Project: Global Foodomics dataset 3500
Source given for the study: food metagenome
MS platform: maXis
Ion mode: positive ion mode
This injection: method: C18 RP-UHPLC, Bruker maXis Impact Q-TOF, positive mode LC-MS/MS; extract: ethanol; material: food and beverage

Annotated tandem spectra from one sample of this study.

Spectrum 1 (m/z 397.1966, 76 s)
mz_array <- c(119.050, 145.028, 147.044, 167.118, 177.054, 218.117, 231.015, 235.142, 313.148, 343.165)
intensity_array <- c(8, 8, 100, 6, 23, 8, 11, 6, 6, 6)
ion <- c(NA, "C9H5O2+", "C9H7O2+", "C9H15N2O+", "C10H9O3+", "C13H16NO2+", NA, NA, NA, "C19H23N2O4+")
Ion C19H29N2O7+, likely [M+H]+ of C19H28N2O7; structure open.
Possible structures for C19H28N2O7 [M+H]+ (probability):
O=C(C=Cc1ccc(O)cc1)NCCCCNCC(=O)C(O)C(O)C(O)CO (in silico), p=17%
something else, p=83%

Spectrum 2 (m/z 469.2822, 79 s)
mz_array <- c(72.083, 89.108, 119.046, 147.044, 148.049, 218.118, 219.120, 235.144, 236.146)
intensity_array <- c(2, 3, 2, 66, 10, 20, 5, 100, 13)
ion <- c(NA, NA, NA, "C9H7O2+", NA, "C13H16NO2+", NA, "C13H19N2O2+", NA)
Composition C26H37N4O4+; not identified further.

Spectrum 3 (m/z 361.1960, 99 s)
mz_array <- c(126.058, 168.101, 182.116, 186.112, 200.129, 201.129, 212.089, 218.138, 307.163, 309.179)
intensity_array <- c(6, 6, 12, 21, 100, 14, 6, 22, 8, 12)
ion <- c(NA, NA, NA, "C9H16NO3+", "C10H18NO3+", NA, NA, NA, NA, NA)
Composition C16H29N2O7+; not identified further.

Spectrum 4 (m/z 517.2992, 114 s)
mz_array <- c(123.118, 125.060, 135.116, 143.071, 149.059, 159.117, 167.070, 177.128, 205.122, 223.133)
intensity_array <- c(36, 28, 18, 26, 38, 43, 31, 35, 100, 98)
ion <- c("C9H15+", "C7H9O2+", NA, "C7H11O3+", NA, "C12H15+", "C9H11O3+", "C12H17O+", "C13H17O2+", "C13H19O3+")
Composition C26H45O10+; not identified further.

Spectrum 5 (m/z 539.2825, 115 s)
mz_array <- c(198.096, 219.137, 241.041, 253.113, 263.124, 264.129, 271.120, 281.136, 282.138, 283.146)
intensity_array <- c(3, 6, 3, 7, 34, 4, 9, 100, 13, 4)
ion <- c(NA, NA, NA, NA, NA, NA, NA, "C13H22NaO5+", NA, NA)
Composition C26H44NaO10+; not identified further. This ion alone may not settle the call.

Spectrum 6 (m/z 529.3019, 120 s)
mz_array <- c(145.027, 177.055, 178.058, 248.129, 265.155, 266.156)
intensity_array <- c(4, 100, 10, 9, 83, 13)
ion <- c(NA, "C10H9O3+", NA, "C14H18NO3+", "C14H21N2O3+", NA)
Composition C28H41N4O6+; not identified further. Class: Cinnamic acids and derivatives.

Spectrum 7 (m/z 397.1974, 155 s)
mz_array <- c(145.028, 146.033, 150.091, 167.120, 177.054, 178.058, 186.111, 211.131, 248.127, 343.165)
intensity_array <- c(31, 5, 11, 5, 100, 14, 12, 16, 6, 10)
Unassigned.

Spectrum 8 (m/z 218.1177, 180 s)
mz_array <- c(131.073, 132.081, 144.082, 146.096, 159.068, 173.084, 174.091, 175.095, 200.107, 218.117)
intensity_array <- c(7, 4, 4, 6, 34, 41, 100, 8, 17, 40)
ion <- c(NA, "C9H10N+", "C10H10N+", "C10H12N+", "C10H9NO+•", "C11H11NO+•", "C11H12NO+", NA, NA, "C13H16NO2+ precursor")
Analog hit: Pycnarrhine | COc1cc2c(cc1O)C=[N+](C)CC2 | [M]+ | delta +26.0157 | +C2H2. Ion formula C13H16NO2+. Suggests C2H2 more (two carbons and a double bond). The scaffold is a hypothesis.

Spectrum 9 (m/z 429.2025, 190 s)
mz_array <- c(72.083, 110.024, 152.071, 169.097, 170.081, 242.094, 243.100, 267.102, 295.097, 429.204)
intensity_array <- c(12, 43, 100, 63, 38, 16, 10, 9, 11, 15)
ion <- c(NA, "C5H4NO2+", "C8H10NO2+", "C8H13N2O2+", "C8H12NO3+", "C15H14O3+•", NA, "C17H15O3+", "C18H15O4+", "C23H29N2O6+ precursor")
Ion C23H29N2O6+, likely [M+H]+ of C23H28N2O6; structure open.

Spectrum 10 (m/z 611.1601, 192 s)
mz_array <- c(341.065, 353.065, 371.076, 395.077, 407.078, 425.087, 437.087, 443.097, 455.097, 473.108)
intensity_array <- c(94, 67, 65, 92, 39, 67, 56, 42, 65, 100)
ion <- c("C18H13O7+", "C19H13O7+", "C19H15O8+", NA, NA, NA, NA, "C22H19O10+", NA, "C23H21O11+")
Composition C27H31O16+; not identified further.

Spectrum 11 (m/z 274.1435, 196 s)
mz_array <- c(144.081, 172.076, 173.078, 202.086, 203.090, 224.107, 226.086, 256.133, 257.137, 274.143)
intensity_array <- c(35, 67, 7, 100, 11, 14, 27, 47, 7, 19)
ion <- c("C10H10N+", "C11H10NO+", NA, "C12H12NO2+", NA, "C15H14NO+", "C14H12NO2+", "C16H18NO2+", NA, "C16H20NO3+ precursor")
Ion C16H20NO3+, likely [M+H]+ of C16H19NO3; structure open.
Possible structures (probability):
COc1c(CC2OC2(C)C)c(=O)n(C)c2ccccc12 as [M+H]+, p=14%
Edulinine, COc1c(CC(O)C(C)(C)O)c(=O)n(C)c2ccccc12 as [M+H-H2O]+, p=11%
Orijanone, COc1c(CC(=O)C(C)C)c(=O)n(C)c2ccccc12 as [M+H]+, p=11%
COc1c2c(nc3c(C)cccc13)OC(C(C)(C)O)C2 as [M+H]+ (in silico), p=6%
something else, p=58%

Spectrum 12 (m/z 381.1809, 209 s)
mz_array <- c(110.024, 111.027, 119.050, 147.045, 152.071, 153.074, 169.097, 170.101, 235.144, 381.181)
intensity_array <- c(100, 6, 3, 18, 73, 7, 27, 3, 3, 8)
ion <- c("C5H4NO2+", NA, NA, "C9H7O2+", "C8H10NO2+", NA, "C8H13N2O2+", NA, NA, "C22H25N2O4+ precursor")
Ion C22H25N2O4+, likely [M+H]+ of C22H24N2O4; structure open.

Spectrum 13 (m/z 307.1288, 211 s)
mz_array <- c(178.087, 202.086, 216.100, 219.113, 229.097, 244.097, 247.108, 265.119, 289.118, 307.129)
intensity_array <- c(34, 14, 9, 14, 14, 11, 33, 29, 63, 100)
ion <- c("C10H12NO2+", "C12H12NO2+", NA, "C12H15N2O2+", "C13H13N2O2+", "C14H14NO3+", "C13H15N2O3+", "C13H17N2O4+", "C15H17N2O4+", "C15H19N2O5+ precursor")
Composition C15H19N2O5+; not identified further.

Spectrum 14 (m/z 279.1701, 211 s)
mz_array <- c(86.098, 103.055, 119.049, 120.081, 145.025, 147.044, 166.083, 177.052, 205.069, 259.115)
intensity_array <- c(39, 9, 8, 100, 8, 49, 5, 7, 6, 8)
ion <- c(NA, "C8H7+", "C8H7O+", "C8H10N+", NA, "C9H7O2+", NA, NA, NA, NA)
Ion C15H23N2O3+, likely [M+H]+ of C15H22N2O3; structure open.
Possible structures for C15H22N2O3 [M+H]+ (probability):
H-Leu-Phe-OH, CC(C)CC(N)C(=O)NC(Cc1ccccc1)C(=O)O, p=13%
H-Ile-Phe, CCC(C)C(N)C(=O)NC(Cc1ccccc1)C(=O)O, p=4%
H-Phe-Leu-OH, CC(C)CC(NC(=O)C(N)Cc1ccccc1)C(=O)O, p=3%
something else, p=80%

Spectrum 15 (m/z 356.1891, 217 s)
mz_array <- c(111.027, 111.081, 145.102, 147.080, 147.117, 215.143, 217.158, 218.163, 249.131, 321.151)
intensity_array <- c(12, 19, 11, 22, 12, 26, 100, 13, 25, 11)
ion <- c("C6H7S+", "C7H11O+", "C11H13+", "C10H11O+", "C11H15+", "C15H19O+", "C15H21O+", NA, "C15H21OS+", NA)
Composition C18H30NO4S+; not identified further.

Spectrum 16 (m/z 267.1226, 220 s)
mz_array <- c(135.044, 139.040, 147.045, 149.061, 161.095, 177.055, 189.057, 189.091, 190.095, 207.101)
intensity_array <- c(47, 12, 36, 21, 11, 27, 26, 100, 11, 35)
ion <- c("C8H7O2+", "C7H7O3+", "C9H7O2+", "C9H9O2+", NA, "C10H9O3+", NA, "C12H13O2+", NA, "C12H15O3+")
Ion C14H19O5+, likely [M+H]+ of C14H18O5; structure open.
Possible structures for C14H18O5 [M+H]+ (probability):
CC(C)(O)C1Cc2c(ccc(CCC(=O)O)c2O)O1, p=33%
CC1(C)Oc2cc(O)c(CCC(=O)O)cc2CC1O, p=8%
CC(C)(O)C1Cc2ccc(CCC(=O)O)c(O)c2O1, p=5%
CC(C)(O)C1Cc2cc(CCC(=O)O)c(O)cc2O1 (in silico), p=4%
something else, p=50%

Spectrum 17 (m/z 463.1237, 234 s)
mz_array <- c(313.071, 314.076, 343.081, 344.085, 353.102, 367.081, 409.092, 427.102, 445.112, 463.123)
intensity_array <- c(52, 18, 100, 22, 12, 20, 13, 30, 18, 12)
ion <- c("C17H13O6+", NA, "C18H15O7+", NA, "C20H17O6+", "C20H15O7+", "C22H17O8+", "C22H19O9+", "C22H21O10+", "C22H23O11+ precursor")
Composition C22H23O11+; not identified further. Class: Flavonoids.

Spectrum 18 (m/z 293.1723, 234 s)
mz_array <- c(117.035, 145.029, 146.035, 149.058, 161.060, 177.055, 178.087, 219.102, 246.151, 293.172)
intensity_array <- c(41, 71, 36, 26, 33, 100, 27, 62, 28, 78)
Unassigned.

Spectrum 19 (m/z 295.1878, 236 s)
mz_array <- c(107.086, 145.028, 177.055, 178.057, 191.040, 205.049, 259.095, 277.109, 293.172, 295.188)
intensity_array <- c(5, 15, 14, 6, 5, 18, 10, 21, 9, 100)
Unknown.

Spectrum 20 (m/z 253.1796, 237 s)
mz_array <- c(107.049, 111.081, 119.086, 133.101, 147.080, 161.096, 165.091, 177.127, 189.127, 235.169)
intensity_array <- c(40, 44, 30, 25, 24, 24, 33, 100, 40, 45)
ion <- c("C7H7O+", "C7H11O+", "C9H11+", "C10H13+", NA, NA, "C10H13O2+", "C12H17O+", "C13H17O+", "C15H23O2+")
Ion C15H25O3+, likely [M+H]+ of C15H24O3; structure open.

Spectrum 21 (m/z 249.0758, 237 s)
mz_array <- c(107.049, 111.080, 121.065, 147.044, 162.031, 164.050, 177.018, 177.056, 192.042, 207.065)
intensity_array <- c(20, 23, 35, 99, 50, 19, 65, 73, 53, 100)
ion <- c("C7H7O+", NA, "C8H9O+", "C9H7O2+", "C9H6O3+•", NA, "C9H5O4+", "C10H9O3+", "C10H8O4+•", "C11H11O4+")
Composition C13H13O5+; not identified further.

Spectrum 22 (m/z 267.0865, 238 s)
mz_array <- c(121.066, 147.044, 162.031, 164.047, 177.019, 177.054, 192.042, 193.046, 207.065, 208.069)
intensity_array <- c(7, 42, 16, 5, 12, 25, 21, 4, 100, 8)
ion <- c("C8H9O+", "C9H7O2+", "C9H6O3+•", NA, "C9H5O4+", "C10H9O3+", "C10H8O4+•", NA, "C11H11O4+", NA)
Ion C13H15O6+, likely [M+H]+ of C13H14O6; structure open.

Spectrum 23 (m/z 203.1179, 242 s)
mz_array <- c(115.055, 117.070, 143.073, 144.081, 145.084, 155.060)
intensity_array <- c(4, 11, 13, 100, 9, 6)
ion <- c("C9H7+", "C9H9+", "C10H9N+•", "C10H10N+ from *CCc1c[nH]c2ccccc12", NA, "C10H7N2+")
Putatively N-Acetyltryptamine (C12H14N2O, [M+H]+): CC(=O)NCCc1c[nH]c2ccccc12

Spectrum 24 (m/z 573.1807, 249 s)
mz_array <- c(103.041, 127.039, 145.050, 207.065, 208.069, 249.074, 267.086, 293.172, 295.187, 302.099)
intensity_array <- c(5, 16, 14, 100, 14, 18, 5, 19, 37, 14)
ion <- c(NA, "C6H7O3+", "C6H9O4+", "C11H11O4+", NA, NA, "C13H15O6+", NA, NA, NA)
Composition C25H33O15+; not identified further.

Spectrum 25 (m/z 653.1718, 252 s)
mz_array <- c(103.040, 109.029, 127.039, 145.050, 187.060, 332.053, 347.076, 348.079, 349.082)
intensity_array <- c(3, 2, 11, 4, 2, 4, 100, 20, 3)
ion <- c(NA, NA, "C6H7O3+", "C6H9O4+", NA, NA, "C17H15O8+", NA, NA)
Composition C29H33O17+; not identified further.

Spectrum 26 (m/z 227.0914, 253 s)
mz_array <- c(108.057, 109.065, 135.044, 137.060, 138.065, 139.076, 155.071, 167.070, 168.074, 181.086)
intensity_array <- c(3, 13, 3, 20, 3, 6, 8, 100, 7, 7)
ion <- c(NA, "C7H9O+", NA, "C8H9O2+", NA, "C8H11O2+", "C8H11O3+", "C9H11O3+", NA, "C10H13O3+")
Ion C11H15O5+, likely [M+H]+ of C11H14O5; structure open.

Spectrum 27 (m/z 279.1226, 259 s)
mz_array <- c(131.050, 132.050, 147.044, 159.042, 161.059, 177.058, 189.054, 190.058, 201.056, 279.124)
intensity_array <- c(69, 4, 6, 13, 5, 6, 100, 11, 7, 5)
ion <- c("C9H7O+", NA, NA, NA, "C10H9O2+", NA, "C11H9O3+ from *Cc1c(OC)ccc2ccc(=O)oc12", NA, NA, "C15H19O5+ precursor")
Level 2: Meranzin | C15H18O5 | [M+H]+ | COc1ccc2ccc(=O)oc2c1CC(O)C(C)(C)O

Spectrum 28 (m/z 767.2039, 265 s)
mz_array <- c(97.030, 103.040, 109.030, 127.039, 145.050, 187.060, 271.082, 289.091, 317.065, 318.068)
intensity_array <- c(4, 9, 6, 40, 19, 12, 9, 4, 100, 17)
ion <- c(NA, "C4H7O3+", "C6H5O2+", "C6H7O3+", "C6H9O4+", "C8H11O5+", "C12H15O7+", NA, "C16H13O7+", NA)
Composition C34H39O20+; not identified further.

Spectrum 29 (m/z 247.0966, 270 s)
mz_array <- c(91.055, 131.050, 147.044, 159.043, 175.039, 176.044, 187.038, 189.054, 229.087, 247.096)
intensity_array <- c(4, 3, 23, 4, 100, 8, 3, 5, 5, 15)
ion <- c(NA, NA, "C9H7O2+", NA, "C10H7O3+", NA, NA, "C11H9O3+", NA, "C14H15O4+ precursor")
Ion C14H15O4+, likely [M+H]+ of C14H14O4; structure open.
Possible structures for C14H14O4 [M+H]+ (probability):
CC1(C)Oc2ccc3ccc(=O)oc3c2CC1O, p=28%
columbianetin, CC(C)(O)C1Cc2c(ccc3ccc(=O)oc23)O1, p=14%
CC1(CO)CCc2c(ccc3ccc(=O)oc23)O1, p=11%
CC(CO)C1Cc2c(ccc3ccc(=O)oc23)O1 (in silico), p=8%
CC1(C)OC1Cc1c(O)ccc2ccc(=O)oc12, p=3%
something else, p=36%

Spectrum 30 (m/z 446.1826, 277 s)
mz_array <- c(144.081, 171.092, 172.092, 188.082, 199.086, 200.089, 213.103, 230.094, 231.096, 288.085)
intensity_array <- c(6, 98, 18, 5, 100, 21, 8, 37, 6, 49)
ion <- c("C10H10N+", "C11H11N2+", NA, "C10H10N3O+", "C12H11N2O+", NA, NA, "C12H12N3O2+", NA, NA)
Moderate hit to Fumiquinazoline a, CC1NC2N(C1=O)c1ccccc1C2(O)CC1C(=O)NC(C)c2nc3ccccc3c(=O)n21; C24H23N5O4 as [M+H]+. The formula is firmer than the structure.

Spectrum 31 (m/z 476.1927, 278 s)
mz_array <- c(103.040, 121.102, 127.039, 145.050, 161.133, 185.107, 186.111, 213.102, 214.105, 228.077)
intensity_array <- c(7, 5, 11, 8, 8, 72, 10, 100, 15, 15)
ion <- c(NA, NA, NA, NA, NA, "C12H13N2+", NA, "C13H13N2O+", NA, "C12H10N3O2+")
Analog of Scequinadoline I (CC(C)C1(O)NC(=O)C(CC2(O)c3ccccc3N3C(=O)C(C)(C)NC32)n2c1nc1ccccc1c2=O); mass difference -28.0313, -C2H4. So [M+H]+ of C25H25N5O5. The formula is firmer than the structure.

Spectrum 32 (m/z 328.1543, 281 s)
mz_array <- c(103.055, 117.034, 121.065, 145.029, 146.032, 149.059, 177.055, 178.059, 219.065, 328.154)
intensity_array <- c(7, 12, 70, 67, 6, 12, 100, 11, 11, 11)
ion <- c(NA, "C8H5O+", "C8H9O+", "C9H5O2+", NA, "C9H9O2+", "C10H9O3+", NA, "C12H11O4+", "C19H22NO4+ precursor")
Composition C19H22NO4+; not identified further.

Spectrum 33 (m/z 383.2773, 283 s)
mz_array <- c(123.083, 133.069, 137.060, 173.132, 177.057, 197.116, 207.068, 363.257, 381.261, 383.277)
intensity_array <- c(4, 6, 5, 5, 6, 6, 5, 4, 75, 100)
Not annotated.

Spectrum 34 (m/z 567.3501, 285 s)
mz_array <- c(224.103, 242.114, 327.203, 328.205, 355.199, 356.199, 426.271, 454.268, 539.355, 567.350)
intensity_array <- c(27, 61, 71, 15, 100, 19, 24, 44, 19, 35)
ion <- c("C10H14N3O3+", "C10H16N3O4+", "C15H27N4O4+", NA, "C16H27N4O5+", NA, "C20H36N5O5+", "C21H36N5O6+", "C26H47N6O6+", "C27H47N6O7+ precursor")
Ion C27H47N6O7+, likely [M+H]+ of C27H46N6O7; structure open.
Possible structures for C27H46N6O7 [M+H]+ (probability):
Cyclo(glycylleucylvalylleucylprolylseryl), CC(C)CC1N=C(O)C(C(C)C)N=C(O)C(CC(C)C)N=C(O)CN=C(O)C(CO)N=C(O)C2CCCN2C1=O, p=9%
CCC(C)C1NC(=O)CNC(=O)C(CO)NC(=O)C2CCCN2C(=O)C(C(C)CC)NC(=O)C(C(C)C)NC1=O (in silico), p=6%
something else, p=85%

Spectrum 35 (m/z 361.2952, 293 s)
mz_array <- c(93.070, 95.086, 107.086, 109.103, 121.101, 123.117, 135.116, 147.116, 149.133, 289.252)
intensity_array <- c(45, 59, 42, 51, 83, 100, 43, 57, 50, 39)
ion <- c("C7H9+", "C7H11+", "C8H11+", NA, "C9H13+", "C9H15+", "C10H15+", "C11H15+", "C11H17+", "C20H33O+")
Ion C20H41O5+, likely [M+H]+ of C20H40O5; structure open.

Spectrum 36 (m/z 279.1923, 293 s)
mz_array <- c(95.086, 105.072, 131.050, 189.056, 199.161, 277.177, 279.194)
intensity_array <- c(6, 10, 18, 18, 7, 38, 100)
Not annotated.

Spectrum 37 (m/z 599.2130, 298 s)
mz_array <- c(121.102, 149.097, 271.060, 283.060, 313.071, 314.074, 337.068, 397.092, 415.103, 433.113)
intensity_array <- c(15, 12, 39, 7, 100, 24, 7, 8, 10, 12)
ion <- c("C9H13+", "C10H13O+", "C15H11O5+", "C16H11O5+", "C17H13O6+", NA, NA, "C21H17O8+", "C21H19O9+", "C21H21O10+")
Ion C31H35O12+, likely [M+H]+ of C31H34O12; structure open.
Possible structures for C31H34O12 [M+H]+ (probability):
C=CC(C)(O)CCC=C(C)C(=O)OCC1OC(c2c(O)cc(O)c3c(=O)cc(-c4ccc(O)cc4)oc23)C(O)C(O)C1O, p=45%
C=CC(C)(O)CCC=C(C)C(=O)OCC1OC(c2c(O)cc3oc(-c4ccc(O)cc4)cc(=O)c3c2O)C(O)C(O)C1O, p=10%
something else, p=45%

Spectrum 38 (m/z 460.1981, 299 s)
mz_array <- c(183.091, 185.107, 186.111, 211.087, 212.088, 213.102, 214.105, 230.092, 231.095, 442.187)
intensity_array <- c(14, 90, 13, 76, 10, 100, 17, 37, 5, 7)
ion <- c("C12H11N2+", "C12H13N2+", NA, "C13H11N2O+", NA, "C13H13N2O+", NA, "C12H12N3O2+", NA, "C25H24N5O3+")
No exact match. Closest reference: Scequinadoline I, CC(C)C1(O)NC(=O)C(CC2(O)c3ccccc3N3C(=O)C(C)(C)NC32)n2c1nc1ccccc1c2=O ([M+H-H2O]+ 486.2136), shifted by -26.0157 (-C2H2). Ion formula C25H26N5O4+. The formula is firmer than the structure.
